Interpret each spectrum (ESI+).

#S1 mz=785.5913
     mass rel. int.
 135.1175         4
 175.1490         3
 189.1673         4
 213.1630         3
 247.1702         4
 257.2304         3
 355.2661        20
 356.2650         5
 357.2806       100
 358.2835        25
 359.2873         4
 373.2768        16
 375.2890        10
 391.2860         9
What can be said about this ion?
Ion formula C48H81O8+; adduct and structure open. Class: Steroids and steroid derivatives. Confidence 1.00. RT 359 s.
Possible structures for C24H40O4 [2M+H]+ (probability): Deoxycholic acid, CC(CCC(=O)O)C1CCC2C3CCC4CC(O)CCC4(C)C3CC(O)C12C: 0.30 | ChenoDeoxyCholic acid, CC(CCC(=O)O)C1CCC2C3C(O)CC4CC(O)CCC4(C)C3CCC12C: 0.13 | Hyodeoxycholic acid, CC(CCC(=O)O)C1CCC2C3CC(O)C4CC(O)CCC4(C)C3CCC12C: 0.05 | CC(CCC(=O)O)C1CCC2C3CCC4CC(O)CCC4(C)C3C(O)CC12C: 0.04 | 1beta,3alpha-Dihydroxy-5beta-cholan-24-oic Acid, CC(CCC(=O)O)C1CCC2C3CCC4CC(O)CC(O)C4(C)C3CCC12C: 0.03 | not listed: 0.45

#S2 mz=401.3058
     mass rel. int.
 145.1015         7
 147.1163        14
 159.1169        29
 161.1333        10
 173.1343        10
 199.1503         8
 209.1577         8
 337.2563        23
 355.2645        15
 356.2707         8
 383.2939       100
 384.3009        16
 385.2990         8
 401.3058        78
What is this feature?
Ion formula C26H41O3+; adduct and structure open. Confidence 1.00. RT 397 s.

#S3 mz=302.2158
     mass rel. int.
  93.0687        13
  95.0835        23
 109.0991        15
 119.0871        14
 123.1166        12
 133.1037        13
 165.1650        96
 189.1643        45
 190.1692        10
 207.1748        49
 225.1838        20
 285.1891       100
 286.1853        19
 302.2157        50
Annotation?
Ion formula C16H32NO2S+; adduct and structure open. Confidence 0.97. RT 361 s.

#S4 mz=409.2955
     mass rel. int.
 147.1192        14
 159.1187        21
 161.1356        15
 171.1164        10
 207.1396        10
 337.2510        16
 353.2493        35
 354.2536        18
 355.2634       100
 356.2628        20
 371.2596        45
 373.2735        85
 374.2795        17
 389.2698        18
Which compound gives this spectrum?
Ion formula C24H41O5+; adduct and structure open. Class: Steroids and steroid derivatives. Confidence 1.00. RT 334 s.

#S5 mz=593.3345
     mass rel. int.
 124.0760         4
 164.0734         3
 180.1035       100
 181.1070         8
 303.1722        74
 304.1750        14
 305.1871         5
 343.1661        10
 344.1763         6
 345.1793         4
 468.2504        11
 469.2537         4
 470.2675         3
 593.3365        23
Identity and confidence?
C33H45N4O6+; most likely C33H44N4O6 as [M+H]+. No structure assigned. Class: Tetrapyrroles and derivatives. Confidence 0.99. RT 359 s.
Possible structures for C33H44N4O6 [M+H]+ (probability): Urobilinogen, CCC1=C(C)C(Cc2[nH]c(Cc3[nH]c(CC4NC(=O)C(C)=C4CC)c(C)c3CCC(=O)O)c(CCC(=O)O)c2C)NC1=O: 0.47 | CCC1=C(C)C(Cc2[nH]c(Cc3[nH]c(CC4NC(=O)C(CC)=C4C)c(C)c3CCC(=O)O)c(CCC(=O)O)c2C)NC1=O: 0.14 | not listed: 0.39

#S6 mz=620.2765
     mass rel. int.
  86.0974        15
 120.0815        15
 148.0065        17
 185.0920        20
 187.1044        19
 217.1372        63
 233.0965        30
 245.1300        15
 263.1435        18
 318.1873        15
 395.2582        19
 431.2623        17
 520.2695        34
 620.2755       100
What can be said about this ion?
Unknown. RT 240 s.

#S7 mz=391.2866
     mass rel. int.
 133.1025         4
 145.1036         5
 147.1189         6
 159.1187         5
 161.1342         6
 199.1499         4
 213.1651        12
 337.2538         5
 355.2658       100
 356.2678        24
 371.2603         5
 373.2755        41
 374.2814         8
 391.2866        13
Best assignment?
Ion formula C24H39O4+; adduct and structure open. Class: Steroids and steroid derivatives. Confidence 1.00. RT 343 s.

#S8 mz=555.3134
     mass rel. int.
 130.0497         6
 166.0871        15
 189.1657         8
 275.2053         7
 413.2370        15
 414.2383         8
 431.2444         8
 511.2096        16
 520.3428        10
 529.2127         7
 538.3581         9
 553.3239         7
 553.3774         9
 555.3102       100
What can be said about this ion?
No annotation. RT 338 s.

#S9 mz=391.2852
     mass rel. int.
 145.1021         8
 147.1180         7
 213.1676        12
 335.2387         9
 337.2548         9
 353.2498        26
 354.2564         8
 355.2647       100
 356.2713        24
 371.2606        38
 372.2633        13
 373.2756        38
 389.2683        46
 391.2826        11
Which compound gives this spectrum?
Ion formula C24H39O4+; adduct and structure open. Class: Steroids and steroid derivatives. Confidence 1.00. RT 294 s.

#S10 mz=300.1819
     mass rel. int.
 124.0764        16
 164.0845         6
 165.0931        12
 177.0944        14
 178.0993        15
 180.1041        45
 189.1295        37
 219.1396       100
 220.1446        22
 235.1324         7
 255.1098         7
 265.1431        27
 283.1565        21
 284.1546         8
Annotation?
Ion formula C15H26NO5+; adduct and structure open. Confidence 1.00. RT 202 s.

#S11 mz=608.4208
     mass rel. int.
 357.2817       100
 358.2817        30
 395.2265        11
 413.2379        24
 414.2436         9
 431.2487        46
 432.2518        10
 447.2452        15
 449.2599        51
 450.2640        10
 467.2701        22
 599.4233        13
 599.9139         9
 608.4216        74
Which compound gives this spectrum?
No annotation. RT 412 s.

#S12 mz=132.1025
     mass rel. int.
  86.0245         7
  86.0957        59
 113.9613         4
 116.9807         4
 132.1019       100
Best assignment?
C6H14NO2+; most likely C6H13NO2 as [M+H]+. No structure assigned. Confidence 0.94. RT 219 s.
Possible structures for C6H13NO2 [M+H]+ (probability): Isoleucine, CCC(C)C(N)C(=O)O: 0.27 | Leucine, CC(C)CC(N)C(=O)O: 0.05 | not listed: 0.68

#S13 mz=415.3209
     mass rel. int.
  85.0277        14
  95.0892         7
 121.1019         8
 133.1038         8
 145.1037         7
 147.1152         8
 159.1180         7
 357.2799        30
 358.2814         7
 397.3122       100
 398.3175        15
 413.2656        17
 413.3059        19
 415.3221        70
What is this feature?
Ion formula C27H43O3+; adduct and structure open. Confidence 1.00. RT 355 s.

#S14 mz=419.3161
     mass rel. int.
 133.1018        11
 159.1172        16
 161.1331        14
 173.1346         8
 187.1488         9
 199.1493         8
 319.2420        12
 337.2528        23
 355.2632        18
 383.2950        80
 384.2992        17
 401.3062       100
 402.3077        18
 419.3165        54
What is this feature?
Ion formula C26H43O4+; adduct and structure open. Class: Steroids and steroid derivatives. Confidence 1.00. RT 421 s.

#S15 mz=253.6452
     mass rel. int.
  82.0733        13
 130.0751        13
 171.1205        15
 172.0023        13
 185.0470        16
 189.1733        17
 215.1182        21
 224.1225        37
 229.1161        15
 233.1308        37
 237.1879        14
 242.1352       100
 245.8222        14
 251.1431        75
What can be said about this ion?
No confident match or formula. RT 349 s.

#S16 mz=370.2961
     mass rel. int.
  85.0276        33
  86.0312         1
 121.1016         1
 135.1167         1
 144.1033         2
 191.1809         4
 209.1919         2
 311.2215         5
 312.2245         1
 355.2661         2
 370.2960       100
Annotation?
CAR 14:1, C21H39NO4, [M+H]+; acylcarnitine by its class-specific fragments. RT 401 s.

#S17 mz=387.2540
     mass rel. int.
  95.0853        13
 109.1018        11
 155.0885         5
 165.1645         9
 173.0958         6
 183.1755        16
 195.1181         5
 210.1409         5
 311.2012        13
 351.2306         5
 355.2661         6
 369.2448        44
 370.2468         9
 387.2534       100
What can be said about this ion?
Best ion formula, uncertain: C24H35O4+. Confidence 0.81. RT 355 s.

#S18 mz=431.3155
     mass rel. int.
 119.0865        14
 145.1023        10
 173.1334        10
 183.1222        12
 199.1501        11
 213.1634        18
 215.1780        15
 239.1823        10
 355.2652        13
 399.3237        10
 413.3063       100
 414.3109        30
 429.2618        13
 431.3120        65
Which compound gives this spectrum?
Best ion formula, uncertain: C27H43O4+. Confidence 0.88. RT 302 s.

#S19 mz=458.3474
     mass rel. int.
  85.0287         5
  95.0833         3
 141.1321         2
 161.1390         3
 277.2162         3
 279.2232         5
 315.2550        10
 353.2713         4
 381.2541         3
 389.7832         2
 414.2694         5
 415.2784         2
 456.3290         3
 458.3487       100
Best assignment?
acylcarnitine; CAR 18:1;O2; C25H47NO6; [M+H]+. The places of the oxygens and of any double bond are not determined. RT 388 s.

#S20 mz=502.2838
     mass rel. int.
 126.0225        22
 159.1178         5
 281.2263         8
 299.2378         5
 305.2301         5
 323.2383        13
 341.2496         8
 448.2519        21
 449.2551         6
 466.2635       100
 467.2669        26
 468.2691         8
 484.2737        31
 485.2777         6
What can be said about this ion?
Ion formula C25H44NO7S+; adduct and structure open. Class: Steroids and steroid derivatives. Confidence 1.00. RT 211 s.

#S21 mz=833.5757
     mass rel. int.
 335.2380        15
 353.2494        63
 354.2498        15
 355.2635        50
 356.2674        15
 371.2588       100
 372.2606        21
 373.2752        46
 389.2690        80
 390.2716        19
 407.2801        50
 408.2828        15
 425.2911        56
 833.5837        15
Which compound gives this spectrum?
Unassigned. RT 292 s.

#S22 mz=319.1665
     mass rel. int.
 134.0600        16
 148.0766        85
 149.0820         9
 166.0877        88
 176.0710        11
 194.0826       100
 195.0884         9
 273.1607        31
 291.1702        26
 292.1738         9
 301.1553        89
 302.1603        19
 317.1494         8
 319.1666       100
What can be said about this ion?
C17H23N2O4+; most likely C17H22N2O4 as [M+H]+. No structure assigned. Confidence 0.95. RT 222 s.

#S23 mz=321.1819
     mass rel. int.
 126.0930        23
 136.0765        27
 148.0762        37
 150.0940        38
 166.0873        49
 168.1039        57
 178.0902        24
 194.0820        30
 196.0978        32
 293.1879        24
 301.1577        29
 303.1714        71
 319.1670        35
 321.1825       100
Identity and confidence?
C17H25N2O4+; most likely C17H24N2O4 as [M+H]+. No structure assigned. Confidence 0.95. RT 234 s.

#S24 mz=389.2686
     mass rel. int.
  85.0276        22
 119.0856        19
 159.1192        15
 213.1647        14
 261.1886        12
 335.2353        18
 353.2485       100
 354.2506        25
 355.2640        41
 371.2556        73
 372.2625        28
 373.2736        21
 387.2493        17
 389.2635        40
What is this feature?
Ion formula C24H37O4+; adduct and structure open. Class: Steroids and steroid derivatives. Confidence 1.00. RT 332 s.

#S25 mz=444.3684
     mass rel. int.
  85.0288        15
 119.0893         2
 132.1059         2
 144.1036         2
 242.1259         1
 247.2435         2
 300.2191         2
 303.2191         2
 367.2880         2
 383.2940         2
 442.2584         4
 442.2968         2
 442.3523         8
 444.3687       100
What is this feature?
CAR 18:0;O, C25H49NO5, [M+H]+; acylcarnitine by its class-specific fragments. The places of the oxygens and of any double bond are not determined. RT 397 s.

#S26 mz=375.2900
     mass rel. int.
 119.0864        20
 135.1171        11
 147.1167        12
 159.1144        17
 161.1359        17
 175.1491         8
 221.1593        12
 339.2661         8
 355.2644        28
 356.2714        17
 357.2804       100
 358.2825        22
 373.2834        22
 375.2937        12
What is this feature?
Ion formula C24H39O3+; adduct and structure open. Class: Steroids and steroid derivatives. Confidence 0.99. RT 372 s.

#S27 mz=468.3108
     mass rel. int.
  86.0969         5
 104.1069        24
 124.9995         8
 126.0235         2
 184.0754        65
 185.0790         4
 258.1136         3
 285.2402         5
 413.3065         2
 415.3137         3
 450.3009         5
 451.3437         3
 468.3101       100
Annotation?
LPC 14:0, C22H46NO7P, [M+H]+; lysophosphatidylcholine by its class-specific fragments. RT 406 s.

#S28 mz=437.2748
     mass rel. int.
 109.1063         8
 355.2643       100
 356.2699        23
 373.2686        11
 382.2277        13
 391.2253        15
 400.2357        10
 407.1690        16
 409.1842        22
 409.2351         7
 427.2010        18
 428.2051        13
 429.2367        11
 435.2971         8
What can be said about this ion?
No annotation. RT 347 s.

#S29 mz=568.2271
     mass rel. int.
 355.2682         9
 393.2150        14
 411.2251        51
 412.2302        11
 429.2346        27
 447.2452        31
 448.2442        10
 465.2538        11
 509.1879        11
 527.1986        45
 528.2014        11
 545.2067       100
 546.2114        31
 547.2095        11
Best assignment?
No confident match or formula. RT 288 s.

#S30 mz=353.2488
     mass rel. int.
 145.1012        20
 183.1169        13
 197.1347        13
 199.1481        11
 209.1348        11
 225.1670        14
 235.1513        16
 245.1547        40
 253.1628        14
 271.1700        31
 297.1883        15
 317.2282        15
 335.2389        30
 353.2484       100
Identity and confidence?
Ion formula C24H33O2+; adduct and structure open. Confidence 1.00. RT 316 s.

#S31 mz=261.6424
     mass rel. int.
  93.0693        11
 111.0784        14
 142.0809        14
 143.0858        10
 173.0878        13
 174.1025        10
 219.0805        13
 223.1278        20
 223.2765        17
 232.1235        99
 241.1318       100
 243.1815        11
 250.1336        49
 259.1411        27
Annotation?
No confident match or formula. RT 319 s.

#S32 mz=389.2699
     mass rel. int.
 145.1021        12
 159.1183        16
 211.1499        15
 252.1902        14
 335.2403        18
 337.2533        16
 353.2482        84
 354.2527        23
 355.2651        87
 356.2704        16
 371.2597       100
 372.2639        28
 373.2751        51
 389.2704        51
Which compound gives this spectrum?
Ion formula C24H37O4+; adduct and structure open. Class: Steroids and steroid derivatives. Possibly formed in the source. Confidence 1.00. RT 278 s.

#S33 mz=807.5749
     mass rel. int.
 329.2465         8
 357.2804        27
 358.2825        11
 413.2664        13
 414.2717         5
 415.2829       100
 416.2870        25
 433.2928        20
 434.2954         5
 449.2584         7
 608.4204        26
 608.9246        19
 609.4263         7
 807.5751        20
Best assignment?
Ion formula C48H80NaO8+; adduct and structure open. Class: Steroids and steroid derivatives. Confidence 1.00. RT 414 s.

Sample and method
Source: Mus musculus
Mass spectrometer: maXis
Preparation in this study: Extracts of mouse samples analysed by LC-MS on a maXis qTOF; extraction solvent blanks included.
Run details: model: MUP-uPA
Study: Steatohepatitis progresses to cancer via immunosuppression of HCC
